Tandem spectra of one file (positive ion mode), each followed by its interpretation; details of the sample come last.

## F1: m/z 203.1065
1. 203.1065 | 100 (C13H15O2+ (precursor))
2. 161.0961 | 67 (C11H13O+ (loss of C2H2O))
3. 175.0753 | 58 (C11H11O2+ (loss of C2H4))
4. 146.0726 | 41 (C10H10O+•)
5. 188.0829 | 18 (C12H12O2+•)
6. 162.0676 | 17 (C10H10O2+•)
7. 175.1114 | 16 (C12H15O+ (loss of CO))
8. 143.0853 | 8 (C11H11+ (loss of C2H4O2))
9. 160.0882 | 8 (C11H12O+•)
10. 171.0802 | 7 (C12H11O+ (loss of CH4O))
11. 145.0649 | 6 (C10H9O+ (loss of C3H6O))
12. 147.0800 | 6 (C10H11O+ (loss of C3H4O))
13. 117.0698 | 5 (C9H9+ (loss of C4H6O2))
14. 128.0620 | 4
15. 133.0647 | 3 (C9H9O+ (loss of C4H6O))
16. 159.0805 | 3 (C11H11O+ (loss of C2H4O))
17. 91.0542 | 3 (C7H7+)
18. 105.0702 | 3 (C8H9+ (loss of C5H6O2))
Assignment: Composition C13H15O2+; not identified further. Confidence 0.99. RT = 8.5 min

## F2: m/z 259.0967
1. 259.0964 | 100 (C15H15O4+ (precursor))
2. 229.0496 | 13 (C13H9O4+ (loss of C2H6))
3. 227.0704 | 13 (C14H11O3+ (loss of CH4O))
4. 213.0547 | 4 (C13H9O3+ (loss of C2H6O))
5. 244.0733 | 4 (C14H12O4+•)
6. 229.0857 | 2 (C14H13O3+ (loss of CH2O))
7. 241.0859 | 1 (C15H13O3+ (loss of H2O))
8. 201.0543 | 1 (C12H9O3+ (loss of C3H6O))
9. 199.0759 | 1
10. 171.0800 | 1
11. 226.0623 | 1
12. 145.1779 | 1
Assignment: [M+H]+, C15H14O4, COc1c2c(cc3oc(=O)ccc13)OC(C)(C)C=C2, Xanthoxyletin [level 2]. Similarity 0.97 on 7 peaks. RT = 8.9 min

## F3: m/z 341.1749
1. 243.1016 | 100 (C15H15O3+ (loss of C6H10O))
2. 69.0702 | 27 (C5H9+)
3. 225.0910 | 23 (C15H13O2+)
4. 137.0596 | 19 (C8H9O2+)
5. 299.1641 | 13 (C19H23O3+ (loss of C2H2O))
6. 285.1123 | 13 (C17H17O4+ (loss of C4H8))
7. 175.1117 | 11 (C12H15O+)
8. 231.1017 | 9 (C14H15O3+)
9. 273.1120 | 8 (C16H17O4+ (loss of C5H8))
10. 267.0891 | 8
11. 197.0959 | 7 (C14H13O+)
12. 341.1748 | 6 (C21H25O4+ (precursor))
13. 323.1639 | 5 (C21H23O3+ (loss of H2O))
14. 121.0646 | 4 (C8H9O+)
15. 123.0439 | 3
16. 201.0909 | 3
Assignment: Composition C21H25O4+; not identified further. Confidence 1.00. RT = 9.6 min

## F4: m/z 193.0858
1. 133.0647 | 100 (C9H9O+ (loss of C2H4O2))
2. 118.0413 | 79 (C8H6O+•)
3. 105.0698 | 60 (C8H9+ (loss of C3H4O3))
4. 165.0909 | 46 (C10H13O2+ (loss of CO))
5. 150.0676 | 42 (C9H10O2+•)
6. 193.0859 | 35 (C11H13O3+ (precursor))
7. 124.0518 | 35 (C7H8O2+•)
8. 103.0541 | 24 (C8H7+ (loss of C3H6O3))
9. 135.0802 | 19 (C9H11O+ (loss of C2H2O2))
10. 79.0544 | 18 (C6H7+)
11. 161.0596 | 16 (C10H9O2+ (loss of CH4O))
12. 151.0751 | 14 (C9H11O2+ (loss of C2H2O))
13. 91.0543 | 13 (C7H7+)
14. 121.0647 | 8 (C8H9O+ (loss of C3H4O2))
15. 120.0570 | 7
16. 134.0725 | 7
17. 109.0647 | 7 (C7H9O+ (loss of C4H4O2))
18. 137.0595 | 7 (C8H9O2+ (loss of C3H4O))
Assignment: Composition C11H13O3+; not identified further. Confidence 1.00. RT = 10.3 min

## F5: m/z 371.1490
1. 315.0862 | 100 (C17H15O6+ (loss of C4H8))
2. 165.0182 | 66 (C8H5O4+)
3. 183.0287 | 60 (C8H7O5+)
4. 151.0753 | 6 (C9H11O2+)
5. 191.0336 | 5 (C10H7O4+)
6. 371.1489 | 4 (C21H23O6+ (precursor))
Assignment: Likely formula C21H22O6 ([M+H]+, ion C21H23O6+). Confidence 0.98. RT = 10.3 min.
Possible structures for C21H22O6 [M+H]+ (probability): 0.11 5,7,3'-Trihydroxy-4'-methoxy-8-prenylflavanone, COc1ccc(C2CC(=O)c3c(O)cc(O)c(CC=C(C)C)c3O2)cc1O; 0.89 not listed

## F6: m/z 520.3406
1. 184.0734 | 100 (C5H15NO4P+)
2. 104.1070 | 80 (C5H14NO+)
3. 86.0965 | 23 (C5H12N+)
4. 125.0001 | 8 (C2H6O4P+)
5. 60.0813 | 7 (C3H10N+)
6. 520.3416 | 7 (C26H51NO7P+ (precursor))
7. 502.3300 | 4 (C26H49NO6P+ (loss of H2O))
Assignment: Level 3: LPC 18:2 | C26H50NO7P | [M+H]+. RT = 11.3 min

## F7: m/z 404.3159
1. 86.0965 | 100 (C5H12N+)
2. 404.3170 | 56 (C25H42NO3+ (precursor))
3. 57.0703 | 12 (C4H9+)
4. 85.0648 | 12 (C5H9O+)
5. 69.0701 | 9 (C5H9+)
6. 95.0856 | 8 (C7H11+)
7. 235.1697 | 8 (C15H23O2+)
8. 112.0760 | 7 (C6H10NO+)
9. 81.0700 | 7 (C6H9+)
10. 109.1012 | 6 (C8H13+)
11. 320.2575 | 6 (C20H34NO2+ (loss of C5H8O))
12. 133.1014 | 6 (C10H13+)
13. 67.0547 | 5 (C5H7+)
14. 93.0697 | 5 (C7H9+)
15. 119.0858 | 5 (C9H11+)
16. 113.0960 | 4 (C7H13O+)
17. 154.1234 | 4
18. 81.9200 | 3
Assignment: Composition C25H42NO3+; not identified further. Confidence 0.93. RT = 15.0 min

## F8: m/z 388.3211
1. 388.3208 | 100 (C25H42NO2+ (precursor))
2. 86.0965 | 47 (C5H12N+)
3. 112.0757 | 31 (C6H10NO+)
4. 81.0701 | 19 (C6H9+)
5. 67.0545 | 16 (C5H7+)
6. 69.0702 | 15 (C5H9+)
7. 95.0855 | 15 (C7H11+)
8. 93.0699 | 14 (C7H9+)
9. 84.0808 | 12 (C5H10N+)
10. 302.2483 | 10 (C20H32NO+ (loss of C5H10O))
11. 107.0852 | 10 (C8H11+)
12. 79.0542 | 9 (C6H7+)
13. 133.1010 | 9 (C10H13+)
14. 121.1012 | 9 (C9H13+)
15. 81.0336 | 8 (C5H5O+)
16. 320.2586 | 7 (C20H34NO2+ (loss of C5H8))
17. 107.0490 | 7 (C7H7O+)
18. 154.1590 | 6 (C10H20N+)
Assignment: Composition C25H42NO2+; not identified further. Confidence 0.99. RT = 16.3 min

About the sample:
Acquired on: Q Exactive
Preparation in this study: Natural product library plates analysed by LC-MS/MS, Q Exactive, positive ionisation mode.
Method: Q Exactive, positive mode
Material: natural product library plate
Data set: NIH NPAC ACONN Natural Products - Q-Exactive - Positive
Repository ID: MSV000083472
